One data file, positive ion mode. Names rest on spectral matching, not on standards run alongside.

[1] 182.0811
70.065	0.037
79.054	0.061 "C6H7+"
91.054	0.049 "C7H7+ (C2H5NO3 lost)"
93.070	0.054 "C7H9+ (C2H3NO3 lost)"
107.086	0.055 "C8H11+ (CHNO3 lost)"
121.102	0.077
135.117	0.050
136.075	1.000 "C8H10NO+ (CH2O2 lost)"
140.952	0.057
164.071	0.911 "C9H10NO2+ (H2O lost)"
166.859	0.043
Assignment: Ion formula C9H12NO3+; adduct and structure open. Possibly formed in the source. It comes off at 173 s.

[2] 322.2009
55.055	0.127 "C4H7+"
101.060	0.131 "C5H9O2+"
115.874	0.031
133.964	0.029
164.071	0.044 "C9H10NO2+"
204.138	0.372 "C13H18NO+"
222.149	0.178 "C13H20NO2+"
223.146	0.036
228.007	0.030
322.201	1.000 "precursor"
Assignment: Ion formula C18H28NO4+; adduct and structure open. It comes off at 170 s.

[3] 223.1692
55.055	0.021
67.054	0.141 "C5H7+"
69.070	0.023
81.070	0.339 "C6H9+"
83.085	0.056 "C6H11+"
93.070	0.084 "C7H9+"
95.085	1.000 "C7H11+"
96.089	0.024
107.085	0.371 "C8H11+"
109.101	0.386 "C8H13+"
121.101	0.149 "C9H13+"
123.117	0.244 "C9H15+"
135.116	0.025
163.148	0.345 "C12H19+ (C2H4O2 lost)"
177.164	0.074 "C13H21+ (CH2O2 lost)"
187.148	0.057 "C14H19+ (2 H2O lost)"
205.157	0.118 "C14H21O+ (H2O lost)"
223.169	0.311 "precursor"
Assignment: Ion formula C14H23O2+; adduct and structure open. It comes off at 156 s.

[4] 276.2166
55.055	0.067 "C4H7+"
67.054	0.039 "C5H7+"
81.070	0.175 "C6H9+"
95.086	0.039 "C7H11+"
100.075	0.128 "C5H10NO+"
101.060	0.157 "C5H9O2+"
118.086	0.041 "C5H12NO2+"
123.117	0.033 "C9H15+"
138.055	0.049
141.126	0.140 "C9H17O+"
156.102	0.033
158.154	0.094 "C9H20NO+"
174.112	0.197 "C8H16NO3+"
228.196	0.035 "C13H26NO2+ (CH4O2 lost)"
233.092	0.038
240.196	0.078 "C14H26NO2+ (2 H2O lost)"
258.206	0.558 "C14H28NO3+ (H2O lost)"
276.216	1.000 "precursor"
Assignment: C14H30NO4+; most likely C14H29NO4 as [M+H]+. No structure assigned. It comes off at 163 s.

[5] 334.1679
61.011	0.065 "C2H5S+"
84.081	0.044 "C5H10N+"
133.032	0.251 "C5H9O2S+"
194.154	0.106 "C12H20NO+"
222.148	0.336 "C13H20NO2+"
240.159	1.000 "C13H22NO3+ (C2H6O2S lost)"
247.087	0.047
271.171	0.060
288.162	0.469 "C14H26NO3S+ (CH2O2 lost)"
334.168	0.322 "precursor"
Assignment: C15H28NO5S+; most likely C15H27NO5S as [M+H]+. No structure assigned. Likely class: Carboxylic acids and derivatives. It comes off at 176 s.
Chance of each structure for C15H27NO5S [M+H]+: CSCCC(NC(=O)CCCCCCCCC(=O)O)C(=O)O (in silico): 0.20; not listed: 0.80

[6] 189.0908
67.054	0.041 "C5H7+"
79.055	0.044 "C6H7+"
84.081	0.051
91.054	0.081 "C7H7+ (C5H6O2 lost)"
96.060	0.040
105.070	0.077 "C8H9+ (C4H4O2 lost)"
117.070	0.075 "C9H9+ (C3H4O2 lost)"
119.085	0.083 "C9H11+ (C3H2O2 lost)"
128.062	0.080
133.101	0.199 "C10H13+ (C2O2 lost)"
143.085	0.326 "C11H11+ (CH2O2 lost)"
161.096	1.000 "C11H13O+ (CO lost)"
162.055	0.487
171.080	0.061 "C12H11O+ (H2O lost)"
189.091	0.778 "precursor"
Assignment: Ion formula C12H13O2+; adduct and structure open. It comes off at 166 s.
Chance of each structure for C12H14O3 [M+H-H2O]+: 7-(5-oxocyclopenten-1-yl)hept-5-ynoic acid, O=C(O)CCCC#CCC1=CCCC1=O: 0.07; 9-butylidene-8,10-dioxatricyclo[4.3.1.01,6]dec-4-en-7-one, CCCC=C1OC(=O)C23C=CCCC12O3: 0.03; not listed: 0.90

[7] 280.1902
56.889	0.023
69.089	0.026
75.044	0.026 "C3H7O2+"
80.996	0.026 "C4HO2+"
84.081	0.053 "C5H10N+"
101.059	0.029 "C5H9O2+"
180.138	0.377 "C11H18NO+"
181.140	0.036
280.190	1.000 "precursor"
Assignment: Ion formula C16H26NO3+; adduct and structure open. It comes off at 159 s.

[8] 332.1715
65.955	0.017
84.081	0.019
116.850	0.019
116.942	0.018
160.062	0.032 "C7H6N5+"
172.062	0.111 "C8H6N5+"
296.150	0.099 "C16H18N5O+ (2 H2O lost)"
297.153	0.023
314.160	0.585 "C16H20N5O2+ (H2O lost)"
315.163	0.041
332.171	1.000 "precursor"
Assignment: Ion C16H22N5O3+; neutral C16H21N5O3, RDBE 9; structure open. It comes off at 174 s.

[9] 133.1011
55.055	0.033
67.054	0.042 "C5H7+ (C5H6 lost)"
72.937	0.057
73.938	0.035
74.024	0.034
74.938	0.032
79.054	0.034
86.096	0.095
91.054	0.625 "C7H7+ (C3H6 lost)"
92.900	0.042
105.070	1.000 "C8H9+ (C2H4 lost)"
131.085	0.099
133.101	0.977 "precursor"
Assignment: Ion formula C10H13+; adduct and structure open. It comes off at 166 s.

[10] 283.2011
82.065	0.813 "C5H8N+"
84.081	1.000 "C5H10N+"
98.060	0.082 "C5H8NO+"
130.086	0.236 "C6H12NO2+"
154.123	0.096 "C9H16NO+"
156.138	0.087 "C9H18NO+"
168.138	0.024
173.096	0.022
202.159	0.092 "C14H20N+ (CH7NO3 lost)"
219.186	0.272 "C14H23N2+ (CH2O2 + H2O lost)"
237.196	0.486 "C14H25N2O+ (CH2O2 lost)"
283.200	0.433 "precursor"
Assignment: Ion formula C15H27N2O3+; adduct and structure open. It comes off at 157 s.

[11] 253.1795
69.070	0.479 "C5H9+"
79.054	0.525 "C6H7+"
81.070	0.993 "C6H9+"
95.028	0.416
95.085	1.000 "C7H11+"
109.064	0.492 "C7H9O+"
125.059	0.464 "C7H9O2+"
235.168	0.732 "C15H23O2+ (H2O lost)"
253.180	0.875 "precursor"
Assignment: C15H25O3+; most likely C15H24O3 as [M+H]+. No structure assigned. It comes off at 157 s.
Chance of each structure for C15H24O3 [M+H]+: Sydonol, CC(C)CCCC(C)(O)c1ccc(CO)cc1O: 0.27; C=CCCCCCCCC=C1C(=O)OC(C)C1O (in silico): 0.03; not listed: 0.70

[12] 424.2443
61.914	0.056
68.019	0.059
70.065	0.071 "C4H8N+"
86.097	0.070 "C5H12N+"
90.946	0.061
98.017	0.068
100.076	0.264 "C5H10NO+"
118.086	1.000 "C5H12NO2+"
118.852	0.058
178.084	0.061
231.170	0.467 "C11H23N2O3+"
259.164	0.082 "C12H23N2O4+"
345.424	0.064
Assignment: C21H34N3O6+; most likely C21H33N3O6 as [M+H]+. No structure assigned. Likely class: Carboxylic acids and derivatives. It comes off at 173 s.

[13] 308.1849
55.055	0.066 "C4H7+"
65.934	0.006
83.049	0.038 "C5H7O+"
84.081	0.007
86.096	0.008
101.059	0.105 "C5H9O2+"
190.122	0.242 "C12H16NO+"
191.125	0.010
208.133	0.237 "C12H18NO2+"
308.185	1.000 "precursor"
Assignment: Best ion formula, uncertain: C17H26NO4+. It comes off at 155 s.

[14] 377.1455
57.034	0.034 "C3H5O+"
69.034	0.119 "C4H5O+"
71.049	0.029 "C4H7O+"
84.081	0.037
99.044	0.098 "C5H7O2+"
172.086	0.089 "C10H10N3+"
194.073	0.021
216.077	0.027 "C11H10N3O2+"
243.087	1.000
243.112	0.037
244.088	0.029
267.281	0.020
320.230	0.026
347.921	0.021
377.145	0.993 "precursor"
Assignment: [M+H]+, C17H20N4O6, Cc1cc2nc3c(=O)[nH]c(=O)nc-3n(CC(O)C(O)C(O)CO)c2cc1C, Riboflavin [level 2]. (Organoheterocyclic compounds > Pteridines and derivatives). It comes off at 150 s.

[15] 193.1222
58.066	0.090
91.054	0.129 "C7H7+"
95.086	0.024
105.070	0.153 "C8H9+ (C4H8O2 lost)"
107.049	0.039
119.086	0.035
131.086	0.043 "C10H11+ (C2H6O2 lost)"
133.101	1.000 "C10H13+ (C2H4O2 lost)"
135.044	0.379 "C8H7O2+ (C4H10 lost)"
135.080	0.027
146.060	0.043
147.064	0.029
147.117	0.140 "C11H15+ (CH2O2 lost)"
151.112	0.044 "C10H15O+ (C2H2O lost)"
175.075	0.028
175.112	0.122 "C12H15O+ (H2O lost)"
186.027	0.026
193.122	0.268 "precursor"
Assignment: Ion formula C12H17O2+; adduct and structure open. It comes off at 158 s.

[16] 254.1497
69.085	0.059
84.080	0.062 "C5H10N+"
91.911	0.087
112.050	0.062 "C4H6N3O+"
136.050	0.439 "C6H6N3O+"
154.061	0.330 "C6H8N3O2+"
228.927	0.059
236.139	0.283 "C12H18N3O2+ (H2O lost)"
254.149	1.000 "precursor"
Assignment: Best ion formula, uncertain: C12H20N3O3+. It comes off at 150 s.

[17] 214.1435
62.060	0.028
70.065	0.107 "C4H8N+"
84.959	0.091
107.085	0.030
124.112	0.121 "C8H14N+ (C3H6O3 lost)"
141.000	0.021
152.107	0.027
158.928	0.037
168.138	0.022
170.117	0.043 "C9H16NO2+ (C2H4O lost)"
176.938	0.035
196.133	1.000 "C11H18NO2+ (H2O lost)"
197.136	0.031
204.933	0.032
214.144	0.917 "precursor"
Assignment: Ion formula C11H20NO3+; adduct and structure open. It comes off at 156 s.

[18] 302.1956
55.055	0.076 "C4H7+"
83.049	0.046 "C5H7O+"
84.081	0.073 "C5H10N+"
100.076	0.144 "C5H10NO+"
101.060	0.169 "C5H9O2+"
112.075	0.582 "C6H10NO+"
121.101	0.037 "C9H13+"
140.070	0.471 "C7H10NO2+"
149.096	0.049 "C10H13O+"
166.122	0.074 "C10H16NO+"
168.101	0.028 "C9H14NO2+"
184.133	0.159 "C10H18NO2+"
202.143	0.046 "C10H20NO3+"
220.169	0.027 "C14H22NO+ (CH6O4 lost)"
238.180	0.074 "C14H24NO2+ (CH2O2 + H2O lost)"
248.162	0.031
266.174	0.324 "C15H24NO3+ (2 H2O lost)"
302.195	1.000 "precursor"
Assignment: C15H28NO5+; most likely C15H27NO5 as [M+H]+. No structure assigned. It comes off at 157 s.

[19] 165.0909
67.055	0.033
91.054	0.356 "C7H7+ (C3H6O2 lost)"
93.070	0.041 "C7H9+ (C3H4O2 lost)"
95.049	0.028
95.085	0.022
105.070	0.026
119.085	1.000 "C9H11+ (CH2O2 lost)"
120.081	0.065
120.089	0.070
121.101	0.023
136.076	0.031
137.096	0.289 "C9H13O+ (CO lost)"
141.978	0.024
142.967	0.149
147.080	0.039
165.090	0.194 "precursor"
Assignment: Ion formula C10H13O2+; adduct and structure open. It comes off at 164 s.

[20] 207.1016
84.960	0.128
91.054	0.323 "C7H7+"
95.049	0.083 "C6H7O+"
105.070	0.355 "C8H9+"
107.050	0.066 "C7H7O+"
107.085	0.102 "C8H11+"
117.070	0.140 "C9H9+ (C3H6O3 lost)"
119.085	0.706 "C9H11+ (C3H4O3 lost)"
125.060	0.125 "C7H9O2+ (C5H6O lost)"
133.101	0.425 "C10H13+ (C2H2O3 lost)"
137.096	0.071 "C9H13O+ (C3H2O2 lost)"
143.086	0.255 "C11H11+ (CH2O2 + H2O lost)"
147.081	0.354 "C10H11O+ (C2H4O2 lost)"
161.096	1.000 "C11H13O+ (CH2O2 lost)"
163.111	0.117 "C11H15O+ (CO2 lost)"
179.107	0.299 "C11H15O2+ (CO lost)"
189.091	0.379 "C12H13O2+ (H2O lost)"
207.101	0.770 "precursor"
Assignment: Ion formula C12H15O3+; adduct and structure open. It comes off at 164 s.

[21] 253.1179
75.909	0.033
84.081	0.030
124.075	0.030
147.091	0.035
189.102	0.032
207.113	0.115 "C11H15N2O2+ (CH2O2 lost)"
217.096	0.122 "C12H13N2O2+ (2 H2O lost)"
235.107	1.000 "C12H15N2O3+ (H2O lost)"
236.110	0.036
253.119	0.286 "precursor"
Assignment: C12H17N2O4+; most likely C12H16N2O4 as [M+H]+. No structure assigned. It comes off at 168 s.
Chance of each structure for C12H16N2O4 [M+H]+: 3-ethyl-2,5-pyrazinedipropanoic acid, CCc1nc(CCC(=O)O)cnc1CCC(=O)O: 0.32; Cc1nc(CCC(=O)O)c(C)nc1CCC(=O)O: 0.13; OCC1Cc2nc3c(nc2CO1)C(CO)OCC3: 0.05; not listed: 0.50

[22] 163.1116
67.054	0.059 "C5H7+ (C6H8O lost)"
79.054	0.197 "C6H7+ (C5H8O lost)"
81.070	0.067 "C6H9+ (C5H6O lost)"
83.049	0.013
91.054	0.073 "C7H7+ (C4H8O lost)"
93.070	0.254 "C7H9+ (C4H6O lost)"
97.065	0.021 "C6H9O+ (C5H6 lost)"
105.070	0.028 "C8H9+ (C3H6O lost)"
107.085	0.200 "C8H11+ (C3H4O lost)"
117.070	0.042 "C9H9+ (C2H6O lost)"
119.085	0.304 "C9H11+ (C2H4O lost)"
120.089	0.020
121.064	0.017 "C8H9O+ (C3H6 lost)"
121.101	0.049 "C9H13+ (C2H2O lost)"
135.117	0.415 "C10H15+ (CO lost)"
136.120	0.023
145.101	0.143 "C11H13+ (H2O lost)"
163.111	1.000 "precursor"
Assignment: Ion formula C11H15O+; adduct and structure open. It comes off at 161 s.

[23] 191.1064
67.055	0.125 "C5H7+"
79.054	0.097 "C6H7+"
91.054	0.102 "C7H7+"
93.070	0.125 "C7H9+ (C5H6O2 lost)"
105.070	0.060 "C8H9+ (C4H6O2 lost)"
107.086	0.085 "C8H11+ (C4H4O2 lost)"
117.070	0.108 "C9H9+ (C3H6O2 lost)"
119.085	0.149 "C9H11+ (C3H4O2 lost)"
121.101	0.093 "C9H13+ (C3H2O2 lost)"
129.070	0.071 "C10H9+ (C2H6O2 lost)"
131.085	0.691 "C10H11+ (C2H4O2 lost)"
135.116	0.246 "C10H15+ (C2O2 lost)"
145.101	0.486 "C11H13+ (CH2O2 lost)"
147.080	0.154 "C10H11O+ (C2H4O lost)"
149.096	0.443 "C10H13O+ (C2H2O lost)"
163.112	1.000 "C11H15O+ (CO lost)"
173.096	0.231 "C12H13O+ (H2O lost)"
191.106	0.739 "precursor"
Assignment: Ion formula C12H15O2+; adduct and structure open. It comes off at 160 s.

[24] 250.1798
55.055	0.134 "C4H7+"
59.049	0.026 "C3H7O+"
83.049	0.092 "C5H7O+"
92.901	0.013
99.919	0.013
101.060	0.232 "C5H9O2+"
137.045	0.023
150.128	0.630 "C10H16N+"
151.131	0.021
233.115	0.020
250.180	1.000 "precursor"
Assignment: Ion formula C15H24NO2+; adduct and structure open. It comes off at 173 s.

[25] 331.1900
74.927	0.048
81.070	0.060 "C6H9+"
84.081	0.062
105.070	0.108 "C8H9+"
125.060	0.054 "C7H9O2+"
147.116	0.091 "C11H15+"
157.802	0.064
197.133	0.076 "C15H17+"
225.164	0.096 "C17H21+"
249.164	0.306 "C19H21+ (CH6O4 lost)"
267.174	0.260 "C19H23O+ (CH2O2 + H2O lost)"
271.029	0.058
271.168	0.063 "C18H23O2+ (C2H4O2 lost)"
273.914	0.056
285.184	0.210 "C19H25O2+ (CH2O2 lost)"
295.170	0.224 "C20H23O2+ (2 H2O lost)"
313.180	0.279 "C20H25O3+ (H2O lost)"
331.192	1.000 "precursor"
Assignment: Formula only (level 4): C20H26O4, [M+H]+. It comes off at 169 s.

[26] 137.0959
56.965	0.018
67.055	0.122 "C5H7+ (C4H6O lost)"
69.034	0.028 "C4H5O+ (C5H8 lost)"
74.080	0.012
78.949	0.014
79.054	0.015 "C6H7+ (C3H6O lost)"
81.070	0.036 "C6H9+ (C3H4O lost)"
91.054	0.228 "C7H7+ (C2H6O lost)"
92.057	0.013
93.070	0.094 "C7H9+ (C2H4O lost)"
95.049	0.050 "C6H7O+ (C3H6 lost)"
95.085	0.077 "C7H11+ (C2H2O lost)"
96.044	0.069
109.065	0.024 "C7H9O+ (C2H4 lost)"
109.101	0.097 "C8H13+ (CO lost)"
114.971	0.023
119.085	0.211 "C9H11+ (H2O lost)"
137.096	1.000 "precursor"
Assignment: Ion formula C9H13O+; adduct and structure open. It comes off at 165 s.

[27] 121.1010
55.055	0.054 "C4H7+ (C5H6 lost)"
67.054	0.403 "C5H7+ (C4H6 lost)"
79.054	0.812 "C6H7+ (C3H6 lost)"
80.058	0.029
91.054	0.059 "C7H7+ (C2H6 lost)"
93.070	0.937 "C7H9+ (C2H4 lost)"
94.073	0.034
97.007	0.021
105.070	0.032
121.101	1.000 "precursor"
Assignment: Ion formula C9H13+; adduct and structure open. Possibly formed in the source. It comes off at 160 s.

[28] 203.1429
119.085	0.561 "C9H11+ (C5H8O lost)"
120.089	0.025
133.064	0.032
133.101	0.031
144.093	0.033
145.101	0.026
157.101	0.033
159.117	1.000 "C12H15+ (C2H4O lost)"
160.120	0.050
185.132	0.057 "C14H17+ (H2O lost)"
203.143	0.328 "precursor"
Assignment: Ion formula C14H19O+; adduct and structure open. Possibly formed in the source. It comes off at 177 s.

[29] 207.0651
57.897	0.043
91.049	0.056
91.054	0.414 "C7H7+ benzyl/tropylium"
119.049	0.761 "C8H7O+ (C3H4O3 lost)"
119.085	0.052
147.044	0.689 "C9H7O2+ coumaroyl acylium"
147.080	0.213
147.117	0.102
175.039	1.000 "C10H7O3+ (CH4O lost)"
185.089	0.052
192.041	0.318 "C10H8O4+•"
207.065	0.483 "precursor"
Assignment: Level 2: Sinapic acid | C11H12O5 | [M+H-H2O]+ | COc1cc(C=CC(=O)O)cc(OC)c1O. Compound class: Phenylpropanoids and polyketides > Cinnamic acids and derivatives. It comes off at 177 s.

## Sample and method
Source: Mus musculus
Mass spectrometer: Q Exactive
Preparation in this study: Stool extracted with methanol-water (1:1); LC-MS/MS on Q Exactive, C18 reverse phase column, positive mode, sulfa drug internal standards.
Time: necropsy
Extract: methanol-water (1:1)
Method: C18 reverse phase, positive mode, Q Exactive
Material: stool
Strain: C57BL/6N
Treatment: BBS (control)
Latitude and longitude as deposited: 42.06 N, 87.67 W
Sleep: ad libitum
Data set: ONR Primary - Stool
Keywords: sleep, GNPS, ONR, Stool, Metabolomics
Repository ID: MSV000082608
